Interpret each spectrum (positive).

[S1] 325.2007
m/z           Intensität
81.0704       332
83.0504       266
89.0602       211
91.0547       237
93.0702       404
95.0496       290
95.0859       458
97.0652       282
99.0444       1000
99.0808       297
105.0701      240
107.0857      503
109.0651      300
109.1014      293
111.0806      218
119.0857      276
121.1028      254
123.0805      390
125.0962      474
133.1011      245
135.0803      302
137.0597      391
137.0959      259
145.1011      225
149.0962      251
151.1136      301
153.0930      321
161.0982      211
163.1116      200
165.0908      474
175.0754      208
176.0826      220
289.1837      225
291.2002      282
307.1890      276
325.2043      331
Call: C18H29O5+; most likely C18H28O5 as [M+H]+. No structure assigned. RT = 3.9 min.
Candidates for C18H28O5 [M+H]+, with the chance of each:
- Hymeglusin, CC(=CC(=O)O)C=C(C)CC(C)CCCCC1OC(=O)C1CO: 0.09
- CC12CC3OCCCC3OC1CC1OC3CCCOC3CC1O2: 0.05
- other: 0.86
Peak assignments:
- 81.0704 C6H9+
- 91.0547 C7H7+
- 93.0702 C7H9+
- 95.0496 C6H7O+
- 95.0859 C7H11+
- 97.0652 C6H9O+
- 99.0444 C5H7O2+
- 99.0808 C6H11O+
- 105.0701 C8H9+
- 107.0857 C8H11+
- 109.0651 C7H9O+
- 109.1014 C8H13+
- 111.0806 C7H11O+
- 119.0857 C9H11+
- 123.0805 C8H11O+
- 125.0962 C8H13O+
- 135.0803 C9H11O+ loss of C9H18O4
- 137.0597 C8H9O2+ loss of C10H20O3
- 137.0959 C9H13O+ loss of C9H16O4
- 145.1011 C11H13+ loss of C7H16O5
- 149.0962 C10H13O+ loss of C8H16O4
- 163.1116 C11H15O+ loss of C7H14O4
- 165.0908 C10H13O2+ loss of C8H16O3
- 175.0754 C11H11O2+ loss of C7H18O3
- 176.0826 C11H12O2+•
- 325.2043 C18H29O5+ precursor

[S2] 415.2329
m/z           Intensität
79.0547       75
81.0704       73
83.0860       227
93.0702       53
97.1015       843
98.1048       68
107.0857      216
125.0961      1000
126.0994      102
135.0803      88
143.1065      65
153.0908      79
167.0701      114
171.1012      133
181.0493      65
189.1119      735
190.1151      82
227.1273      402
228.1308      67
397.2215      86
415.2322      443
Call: Ion formula C21H35O8+; adduct and structure open. RT = 4.0 min.
Peak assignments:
- 79.0547 C6H7+
- 81.0704 C6H9+
- 83.0860 C6H11+
- 93.0702 C7H9+
- 97.1015 C7H13+
- 107.0857 C8H11+
- 125.0961 C8H13O+
- 135.0803 C9H11O+
- 143.1065 C8H15O2+
- 153.0908 C9H13O2+
- 167.0701 C9H11O3+
- 171.1012 C9H15O3+
- 181.0493 C9H9O4+
- 189.1119 C9H17O4+
- 227.1273 C12H19O4+ loss of C9H16O4
- 397.2215 C21H33O7+ loss of H2O
- 415.2322 C21H35O8+ precursor

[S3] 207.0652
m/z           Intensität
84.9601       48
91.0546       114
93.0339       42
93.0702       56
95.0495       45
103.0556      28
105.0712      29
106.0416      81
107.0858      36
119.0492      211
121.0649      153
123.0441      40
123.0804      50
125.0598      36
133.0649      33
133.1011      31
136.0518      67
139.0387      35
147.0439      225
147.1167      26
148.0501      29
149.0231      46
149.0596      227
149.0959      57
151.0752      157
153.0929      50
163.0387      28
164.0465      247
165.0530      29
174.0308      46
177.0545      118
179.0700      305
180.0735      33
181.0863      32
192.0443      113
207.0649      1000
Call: Ion formula C11H11O4+; adduct and structure open. RT = 4.0 min.
Peak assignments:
- 91.0546 C7H7+ loss of C4H4O4
- 93.0339 C6H5O+ loss of C5H6O3
- 93.0702 C7H9+ loss of C4H2O4
- 95.0495 C6H7O+ loss of C5H4O3
- 106.0416 C7H6O+•
- 107.0858 C8H11+ loss of C3O4
- 119.0492 C8H7O+ loss of C3H4O3
- 121.0649 C8H9O+ loss of C3H2O3
- 123.0441 C7H7O2+ loss of C4H4O2
- 123.0804 C8H11O+ loss of C3O3
- 125.0598 C7H9O2+ loss of C4H2O2
- 133.0649 C9H9O+ loss of C2H2O3
- 136.0518 C8H8O2+•
- 139.0387 C7H7O3+ loss of C4H4O
- 147.0439 C9H7O2+ loss of C2H4O2
- 149.0231 C8H5O3+ loss of C3H6O
- 149.0596 C9H9O2+ loss of C2H2O2
- 151.0752 C9H11O2+ loss of C2O2
- 163.0387 C9H7O3+ loss of C2H4O
- 164.0465 C9H8O3+•
- 174.0308 C10H6O3+•
- 177.0545 C10H9O3+ loss of CH2O
- 179.0700 C10H11O3+ loss of CO
- 207.0649 C11H11O4+ precursor

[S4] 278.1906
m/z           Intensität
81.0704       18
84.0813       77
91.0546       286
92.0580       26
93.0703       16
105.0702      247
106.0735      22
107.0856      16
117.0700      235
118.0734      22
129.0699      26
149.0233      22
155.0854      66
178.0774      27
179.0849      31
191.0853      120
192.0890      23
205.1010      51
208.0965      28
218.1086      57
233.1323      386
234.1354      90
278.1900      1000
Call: Ion formula C20H24N+; adduct and structure open. RT = 4.0 min.
Peak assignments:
- 81.0704 C6H9+ loss of C14H15N
- 84.0813 C5H10N+ loss of C15H14
- 91.0546 C7H7+ loss of C13H17N
- 93.0703 C7H9+ loss of C13H15N
- 105.0702 C8H9+ loss of C12H15N
- 107.0856 C8H11+ loss of C12H13N
- 117.0700 C9H9+ loss of C11H15N
- 129.0699 C10H9+ loss of C10H15N
- 155.0854 C12H11+ loss of C8H13N
- 179.0849 C14H11+ loss of C6H13N
- 191.0853 C15H11+ loss of C5H13N
- 205.1010 C16H13+ loss of C4H11N
- 218.1086 C17H14+•
- 233.1323 C18H17+ loss of C2H7N
- 278.1900 C20H24N+ precursor

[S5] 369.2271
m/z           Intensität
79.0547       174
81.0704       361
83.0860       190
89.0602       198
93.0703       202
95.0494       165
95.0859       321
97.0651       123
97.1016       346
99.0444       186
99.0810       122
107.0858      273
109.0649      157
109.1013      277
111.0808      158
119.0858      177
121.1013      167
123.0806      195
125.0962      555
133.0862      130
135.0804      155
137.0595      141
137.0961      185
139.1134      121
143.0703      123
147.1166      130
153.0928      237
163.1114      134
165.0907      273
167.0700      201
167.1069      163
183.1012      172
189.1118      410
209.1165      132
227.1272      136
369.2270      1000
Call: Ion formula C20H33O6+; adduct and structure open. RT = 3.9 min.
Peak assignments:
- 79.0547 C6H7+
- 81.0704 C6H9+
- 83.0860 C6H11+
- 89.0602 C4H9O2+
- 93.0703 C7H9+
- 95.0494 C6H7O+
- 95.0859 C7H11+
- 97.0651 C6H9O+
- 97.1016 C7H13+
- 99.0444 C5H7O2+
- 99.0810 C6H11O+
- 107.0858 C8H11+
- 109.0649 C7H9O+
- 109.1013 C8H13+
- 111.0808 C7H11O+
- 119.0858 C9H11+
- 121.1013 C9H13+
- 123.0806 C8H11O+
- 125.0962 C8H13O+
- 135.0804 C9H11O+
- 137.0595 C8H9O2+
- 137.0961 C9H13O+
- 143.0703 C7H11O3+
- 147.1166 C11H15+
- 163.1114 C11H15O+
- 165.0907 C10H13O2+
- 167.0700 C9H11O3+
- 167.1069 C10H15O2+
- 183.1012 C10H15O3+ loss of C10H18O3
- 189.1118 C9H17O4+ loss of C11H16O2
- 209.1165 C12H17O3+ loss of C8H16O3
- 227.1272 C12H19O4+ loss of C8H14O2
- 369.2270 C20H33O6+ precursor

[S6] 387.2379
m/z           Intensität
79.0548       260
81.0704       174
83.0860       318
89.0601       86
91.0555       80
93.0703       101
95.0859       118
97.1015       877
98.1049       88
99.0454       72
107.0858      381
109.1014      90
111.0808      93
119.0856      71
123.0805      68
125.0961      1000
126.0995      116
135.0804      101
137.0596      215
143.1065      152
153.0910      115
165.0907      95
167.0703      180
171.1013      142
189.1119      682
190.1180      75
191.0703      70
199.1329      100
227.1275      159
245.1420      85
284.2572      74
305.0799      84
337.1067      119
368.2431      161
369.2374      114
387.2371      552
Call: Ion formula C20H35O7+; adduct and structure open. RT = 3.9 min.
Peak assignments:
- 79.0548 C6H7+
- 81.0704 C6H9+
- 83.0860 C6H11+
- 89.0601 C4H9O2+
- 93.0703 C7H9+
- 95.0859 C7H11+
- 97.1015 C7H13+
- 107.0858 C8H11+
- 109.1014 C8H13+
- 111.0808 C7H11O+
- 119.0856 C9H11+
- 123.0805 C8H11O+
- 125.0961 C8H13O+
- 135.0804 C9H11O+
- 137.0596 C8H9O2+
- 143.1065 C8H15O2+
- 153.0910 C9H13O2+
- 165.0907 C10H13O2+
- 167.0703 C9H11O3+
- 171.1013 C9H15O3+
- 189.1119 C9H17O4+ loss of C11H18O3
- 191.0703 C11H11O3+ loss of C9H24O4
- 199.1329 C11H19O3+ loss of C9H16O4
- 227.1275 C12H19O4+ loss of C8H16O3
- 387.2371 C20H35O7+ precursor

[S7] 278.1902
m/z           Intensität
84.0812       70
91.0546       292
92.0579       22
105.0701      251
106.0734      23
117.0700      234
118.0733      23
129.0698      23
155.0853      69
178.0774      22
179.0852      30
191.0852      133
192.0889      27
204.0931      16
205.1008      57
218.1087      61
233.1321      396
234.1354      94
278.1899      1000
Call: Neutral formula C20H23N ([M+H]+); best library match Amitriptyline, SMILES CN(C)CCC=C1c2ccccc2CCc2ccccc21. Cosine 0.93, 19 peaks. RT = 3.9 min.
Peak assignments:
- 84.0812 C5H10N+ loss of C15H14
- 91.0546 C7H7+ benzyl/tropylium
- 105.0701 C8H9+ loss of C12H15N
- 117.0700 C9H9+ loss of C11H15N
- 129.0698 C10H9+ loss of C10H15N
- 155.0853 C12H11+ loss of C8H13N
- 179.0852 C14H11+ loss of C6H13N
- 191.0852 C15H11+ loss of C5H13N
- 205.1008 C16H13+ loss of C4H11N
- 218.1087 C17H14+•
- 233.1321 C18H17+ loss of C2H7N
- 278.1899 C20H24N+ precursor

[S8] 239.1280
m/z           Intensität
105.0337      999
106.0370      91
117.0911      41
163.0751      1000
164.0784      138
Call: C13H19O4+; most likely C13H18O4 as [M+H]+. No structure assigned. RT = 3.8 min.
Peak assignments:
- 105.0337 C7H5O+ loss of C6H14O3
- 117.0911 C6H13O2+ loss of C7H6O2
- 163.0751 C10H11O2+ loss of C3H8O2

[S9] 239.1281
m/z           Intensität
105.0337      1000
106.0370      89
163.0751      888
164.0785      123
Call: C13H19O4+; most likely C13H18O4 as [M+H]+. No structure assigned. RT = 3.7 min.
Peak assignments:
- 105.0337 C7H5O+ loss of C6H14O3
- 163.0751 C10H11O2+ loss of C3H8O2

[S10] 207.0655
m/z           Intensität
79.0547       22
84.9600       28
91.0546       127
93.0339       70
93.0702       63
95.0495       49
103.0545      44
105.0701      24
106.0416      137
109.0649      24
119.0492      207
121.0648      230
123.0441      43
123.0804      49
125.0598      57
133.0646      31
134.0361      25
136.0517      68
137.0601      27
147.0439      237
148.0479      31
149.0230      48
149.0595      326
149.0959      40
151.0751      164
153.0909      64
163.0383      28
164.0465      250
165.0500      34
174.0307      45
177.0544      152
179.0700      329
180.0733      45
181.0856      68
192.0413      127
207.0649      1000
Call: Ion formula C11H11O4+; adduct and structure open. RT = 3.7 min.
Candidates, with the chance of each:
- 4-(hydroxymethyl)-5,7-dimethoxy-3H-2-benzofuran-1-one, COc1cc(OC)c2c(c1CO)COC2=O as [M+H-H2O]+: 0.07
- 5,7-dimethoxy-1-benzofuran-2-carbaldehyde, COc1cc(OC)c2oc(C=O)cc2c1 as [M+H]+: 0.04
- other: 0.89
Peak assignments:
- 79.0547 C6H7+ loss of C5H4O4
- 91.0546 C7H7+ loss of C4H4O4
- 93.0339 C6H5O+ loss of C5H6O3
- 93.0702 C7H9+ loss of C4H2O4
- 95.0495 C6H7O+ loss of C5H4O3
- 103.0545 C8H7+ loss of C3H4O4
- 105.0701 C8H9+ loss of C3H2O4
- 106.0416 C7H6O+•
- 109.0649 C7H9O+ loss of C4H2O3
- 119.0492 C8H7O+ loss of C3H4O3
- 121.0648 C8H9O+ loss of C3H2O3
- 123.0441 C7H7O2+ loss of C4H4O2
- 123.0804 C8H11O+ loss of C3O3
- 125.0598 C7H9O2+ loss of C4H2O2
- 133.0646 C9H9O+ loss of C2H2O3
- 136.0517 C8H8O2+•
- 137.0601 C8H9O2+ loss of C3H2O2
- 147.0439 C9H7O2+ loss of C2H4O2
- 149.0230 C8H5O3+ loss of C3H6O
- 149.0595 C9H9O2+ loss of C2H2O2
- 151.0751 C9H11O2+ loss of C2O2
- 163.0383 C9H7O3+ loss of C2H4O
- 164.0465 C9H8O3+•
- 174.0307 C10H6O3+•
- 177.0544 C10H9O3+ loss of CH2O
- 179.0700 C10H11O3+ loss of CO
- 192.0413 C10H8O4+•
- 207.0649 C11H11O4+ precursor

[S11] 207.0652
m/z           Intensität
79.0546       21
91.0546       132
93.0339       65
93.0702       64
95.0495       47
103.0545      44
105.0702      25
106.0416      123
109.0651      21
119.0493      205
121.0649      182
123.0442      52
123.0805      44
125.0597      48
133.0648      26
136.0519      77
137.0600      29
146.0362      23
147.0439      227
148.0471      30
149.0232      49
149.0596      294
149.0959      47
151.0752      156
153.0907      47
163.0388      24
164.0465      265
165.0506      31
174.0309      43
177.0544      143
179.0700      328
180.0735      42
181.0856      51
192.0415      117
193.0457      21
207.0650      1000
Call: Ion formula C11H11O4+; adduct and structure open. RT = 3.8 min.
Candidates, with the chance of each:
- 4-(hydroxymethyl)-5,7-dimethoxy-3H-2-benzofuran-1-one, COc1cc(OC)c2c(c1CO)COC2=O as [M+H-H2O]+: 0.07
- 5,7-dimethoxy-1-benzofuran-2-carbaldehyde, COc1cc(OC)c2oc(C=O)cc2c1 as [M+H]+: 0.04
- other: 0.89
Peak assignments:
- 79.0546 C6H7+ loss of C5H4O4
- 91.0546 C7H7+ loss of C4H4O4
- 93.0339 C6H5O+ loss of C5H6O3
- 93.0702 C7H9+ loss of C4H2O4
- 95.0495 C6H7O+ loss of C5H4O3
- 103.0545 C8H7+ loss of C3H4O4
- 105.0702 C8H9+ loss of C3H2O4
- 106.0416 C7H6O+•
- 109.0651 C7H9O+ loss of C4H2O3
- 119.0493 C8H7O+ loss of C3H4O3
- 121.0649 C8H9O+ loss of C3H2O3
- 123.0442 C7H7O2+ loss of C4H4O2
- 123.0805 C8H11O+ loss of C3O3
- 125.0597 C7H9O2+ loss of C4H2O2
- 133.0648 C9H9O+ loss of C2H2O3
- 136.0519 C8H8O2+•
- 137.0600 C8H9O2+ loss of C3H2O2
- 147.0439 C9H7O2+ loss of C2H4O2
- 149.0232 C8H5O3+ loss of C3H6O
- 149.0596 C9H9O2+ loss of C2H2O2
- 151.0752 C9H11O2+ loss of C2O2
- 163.0388 C9H7O3+ loss of C2H4O
- 164.0465 C9H8O3+•
- 174.0309 C10H6O3+•
- 177.0544 C10H9O3+ loss of CH2O
- 179.0700 C10H11O3+ loss of CO
- 192.0415 C10H8O4+•
- 207.0650 C11H11O4+ precursor

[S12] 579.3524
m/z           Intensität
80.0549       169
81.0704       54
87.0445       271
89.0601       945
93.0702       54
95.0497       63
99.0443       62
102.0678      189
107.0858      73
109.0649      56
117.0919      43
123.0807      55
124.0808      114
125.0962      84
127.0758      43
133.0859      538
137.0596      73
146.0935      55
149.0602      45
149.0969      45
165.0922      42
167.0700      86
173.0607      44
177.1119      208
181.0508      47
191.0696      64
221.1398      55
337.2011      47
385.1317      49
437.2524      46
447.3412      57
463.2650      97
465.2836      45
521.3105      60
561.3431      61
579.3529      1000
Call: The ion is best explained as C32H51O9+. RT = 3.8 min.
Peak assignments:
- 81.0704 C6H9+
- 87.0445 C4H7O2+
- 93.0702 C7H9+
- 95.0497 C6H7O+
- 99.0443 C5H7O2+
- 107.0858 C8H11+
- 109.0649 C7H9O+
- 117.0919 C6H13O2+
- 123.0807 C8H11O+
- 125.0962 C8H13O+
- 127.0758 C7H11O2+
- 137.0596 C8H9O2+
- 149.0602 C9H9O2+
- 149.0969 C10H13O+
- 167.0700 C9H11O3+
- 173.0607 C11H9O2+
- 191.0696 C11H11O3+
- 337.2011 C19H29O5+
- 437.2524 C24H37O7+ loss of C8H14O2
- 465.2836 C26H41O7+ loss of C6H10O2
- 521.3105 C29H45O8+ loss of C3H6O
- 561.3431 C32H49O8+ loss of H2O
- 579.3529 C32H51O9+ precursor

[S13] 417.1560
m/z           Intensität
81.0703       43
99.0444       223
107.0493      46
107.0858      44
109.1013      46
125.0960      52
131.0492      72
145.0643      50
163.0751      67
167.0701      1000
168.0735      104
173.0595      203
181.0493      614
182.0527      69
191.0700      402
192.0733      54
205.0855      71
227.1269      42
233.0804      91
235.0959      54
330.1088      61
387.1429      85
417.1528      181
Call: Ion formula C22H25O8+; adduct and structure open. RT = 3.6 min.
Peak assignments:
- 81.0703 C6H9+
- 99.0444 C5H7O2+
- 107.0493 C7H7O+
- 107.0858 C8H11+
- 109.1013 C8H13+
- 125.0960 C8H13O+
- 131.0492 C9H7O+
- 145.0643 C10H9O+
- 163.0751 C10H11O2+
- 167.0701 C9H11O3+
- 173.0595 C11H9O2+
- 181.0493 C9H9O4+
- 191.0700 C11H11O3+
- 205.0855 C12H13O3+
- 227.1269 C12H19O4+ loss of C10H6O4
- 233.0804 C13H13O4+ loss of C9H12O4
- 235.0959 C13H15O4+ loss of C9H10O4
- 387.1429 C21H23O7+ loss of CH2O
- 417.1528 C22H25O8+ precursor

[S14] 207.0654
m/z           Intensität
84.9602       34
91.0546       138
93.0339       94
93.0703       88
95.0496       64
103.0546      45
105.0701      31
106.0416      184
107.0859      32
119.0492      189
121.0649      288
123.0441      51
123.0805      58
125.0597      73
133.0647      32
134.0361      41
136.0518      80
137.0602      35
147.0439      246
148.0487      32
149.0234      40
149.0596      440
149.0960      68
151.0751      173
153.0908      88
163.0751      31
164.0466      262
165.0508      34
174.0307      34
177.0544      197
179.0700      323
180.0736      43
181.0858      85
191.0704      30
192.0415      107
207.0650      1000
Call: Ion formula C11H11O4+; adduct and structure open. RT = 3.6 min.
Peak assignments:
- 91.0546 C7H7+ loss of C4H4O4
- 93.0339 C6H5O+ loss of C5H6O3
- 93.0703 C7H9+ loss of C4H2O4
- 95.0496 C6H7O+ loss of C5H4O3
- 103.0546 C8H7+ loss of C3H4O4
- 105.0701 C8H9+ loss of C3H2O4
- 106.0416 C7H6O+•
- 107.0859 C8H11+ loss of C3O4
- 119.0492 C8H7O+ loss of C3H4O3
- 121.0649 C8H9O+ loss of C3H2O3
- 123.0441 C7H7O2+ loss of C4H4O2
- 123.0805 C8H11O+ loss of C3O3
- 125.0597 C7H9O2+ loss of C4H2O2
- 133.0647 C9H9O+ loss of C2H2O3
- 136.0518 C8H8O2+•
- 137.0602 C8H9O2+ loss of C3H2O2
- 147.0439 C9H7O2+ loss of C2H4O2
- 149.0234 C8H5O3+ loss of C3H6O
- 149.0596 C9H9O2+ loss of C2H2O2
- 151.0751 C9H11O2+ loss of C2O2
- 163.0751 C10H11O2+ loss of CO2
- 164.0466 C9H8O3+•
- 177.0544 C10H9O3+ loss of CH2O
- 179.0700 C10H11O3+ loss of CO
- 192.0415 C10H8O4+•
- 207.0650 C11H11O4+ precursor

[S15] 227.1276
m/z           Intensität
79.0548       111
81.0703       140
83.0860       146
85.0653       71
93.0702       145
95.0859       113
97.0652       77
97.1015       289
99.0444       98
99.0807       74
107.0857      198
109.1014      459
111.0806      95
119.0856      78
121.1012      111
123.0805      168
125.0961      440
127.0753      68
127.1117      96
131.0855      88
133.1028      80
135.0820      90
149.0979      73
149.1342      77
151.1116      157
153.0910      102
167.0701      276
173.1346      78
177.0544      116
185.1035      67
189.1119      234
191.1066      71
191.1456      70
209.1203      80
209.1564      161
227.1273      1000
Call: Ion formula C12H19O4+; adduct and structure open. May be an in-source fragment. RT = 3.8 min.
Peak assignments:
- 79.0548 C6H7+ loss of C6H12O4
- 81.0703 C6H9+ loss of C6H10O4
- 83.0860 C6H11+ loss of C6H8O4
- 85.0653 C5H9O+ loss of C7H10O3
- 93.0702 C7H9+ loss of C5H10O4
- 95.0859 C7H11+ loss of C5H8O4
- 97.0652 C6H9O+ loss of C6H10O3
- 97.1015 C7H13+ loss of C5H6O4
- 99.0444 C5H7O2+ loss of C7H12O2
- 99.0807 C6H11O+ loss of C6H8O3
- 107.0857 C8H11+ loss of C4H8O4
- 109.1014 C8H13+ loss of C4H6O4
- 111.0806 C7H11O+ loss of C5H8O3
- 119.0856 C9H11+ loss of C3H8O4
- 121.1012 C9H13+ loss of C3H6O4
- 123.0805 C8H11O+ loss of C4H8O3
- 125.0961 C8H13O+ loss of C4H6O3
- 127.0753 C7H11O2+ loss of C5H8O2
- 127.1117 C8H15O+ loss of C4H4O3
- 131.0855 C10H11+ loss of C2H8O4
- 151.1116 C10H15O+ loss of C2H4O3
- 153.0910 C9H13O2+ loss of C3H6O2
- 167.0701 C9H11O3+ loss of C3H8O
- 189.1119 C9H17O4+ loss of C3H2
- 191.1066 C12H15O2+ loss of 2 H2O
- 227.1273 C12H19O4+ precursor

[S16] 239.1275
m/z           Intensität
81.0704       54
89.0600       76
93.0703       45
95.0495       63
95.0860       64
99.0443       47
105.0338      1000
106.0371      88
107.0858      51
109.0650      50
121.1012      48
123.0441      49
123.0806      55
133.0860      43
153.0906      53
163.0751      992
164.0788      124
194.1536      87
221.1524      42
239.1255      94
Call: C13H19O4+; most likely C13H18O4 as [M+H]+. No structure assigned. Likely class: Benzene and substituted derivatives. RT = 3.9 min.
Peak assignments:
- 81.0704 C6H9+ loss of C7H10O4
- 89.0600 C4H9O2+ loss of C9H10O2
- 93.0703 C7H9+ loss of C6H10O4
- 95.0495 C6H7O+ loss of C7H12O3
- 95.0860 C7H11+ loss of C6H8O4
- 99.0443 C5H7O2+ loss of C8H12O2
- 105.0338 C7H5O+ loss of C6H14O3
- 107.0858 C8H11+ loss of C5H8O4
- 109.0650 C7H9O+ loss of C6H10O3
- 121.1012 C9H13+ loss of C4H6O4
- 123.0441 C7H7O2+ loss of C6H12O2
- 123.0806 C8H11O+ loss of C5H8O3
- 153.0906 C9H13O2+ loss of C4H6O2
- 163.0751 C10H11O2+ loss of C3H8O2
- 239.1255 C13H19O4+ precursor

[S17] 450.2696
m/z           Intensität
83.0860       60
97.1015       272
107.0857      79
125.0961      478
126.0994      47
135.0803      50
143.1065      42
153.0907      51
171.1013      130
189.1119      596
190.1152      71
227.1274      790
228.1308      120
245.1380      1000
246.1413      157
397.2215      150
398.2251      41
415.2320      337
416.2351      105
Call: Ion formula probably C21H40NO9+. RT = 4.0 min.
Peak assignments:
- 83.0860 C6H11+
- 97.1015 C7H13+
- 107.0857 C8H11+
- 125.0961 C8H13O+
- 135.0803 C9H11O+
- 143.1065 C8H15O2+
- 153.0907 C9H13O2+
- 171.1013 C9H15O3+
- 189.1119 C9H17O4+
- 227.1274 C12H19O4+
- 245.1380 C12H21O5+
- 397.2215 C21H33O7+ loss of 2 H2O + NH3
- 415.2320 C21H35O8+ loss of H2O + NH3

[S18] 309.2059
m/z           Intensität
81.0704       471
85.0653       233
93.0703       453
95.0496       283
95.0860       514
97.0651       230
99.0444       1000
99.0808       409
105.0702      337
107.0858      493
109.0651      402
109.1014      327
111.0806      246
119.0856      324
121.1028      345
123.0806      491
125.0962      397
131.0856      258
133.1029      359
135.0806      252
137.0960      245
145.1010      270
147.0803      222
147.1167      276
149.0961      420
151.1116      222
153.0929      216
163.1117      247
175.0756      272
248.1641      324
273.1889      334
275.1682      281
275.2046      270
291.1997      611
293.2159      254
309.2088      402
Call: Ion formula C18H29O4+; adduct and structure open. RT = 3.9 min.
Peak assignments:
- 81.0704 C6H9+
- 85.0653 C5H9O+
- 93.0703 C7H9+
- 95.0496 C6H7O+
- 95.0860 C7H11+
- 97.0651 C6H9O+
- 99.0444 C5H7O2+
- 99.0808 C6H11O+
- 105.0702 C8H9+
- 107.0858 C8H11+
- 109.0651 C7H9O+
- 109.1014 C8H13+
- 111.0806 C7H11O+ loss of C11H18O3
- 119.0856 C9H11+ loss of C9H18O4
- 123.0806 C8H11O+ loss of C10H18O3
- 125.0962 C8H13O+ loss of C10H16O3
- 131.0856 C10H11+ loss of C8H18O4
- 135.0806 C9H11O+ loss of C9H18O3
- 137.0960 C9H13O+ loss of C9H16O3
- 145.1010 C11H13+ loss of C7H16O4
- 147.0803 C10H11O+ loss of C8H18O3
- 147.1167 C11H15+ loss of C7H14O4
- 149.0961 C10H13O+ loss of C8H16O3
- 151.1116 C10H15O+ loss of C8H14O3
- 163.1117 C11H15O+ loss of C7H14O3
- 309.2088 C18H29O4+ precursor

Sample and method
Source given for the study: environmental samples
MS platform: Q Exactive
Extract: 50% ethanol swab
Material: surface swab
Setting: roommates apartment
Title: MS Human Habitat Group 4
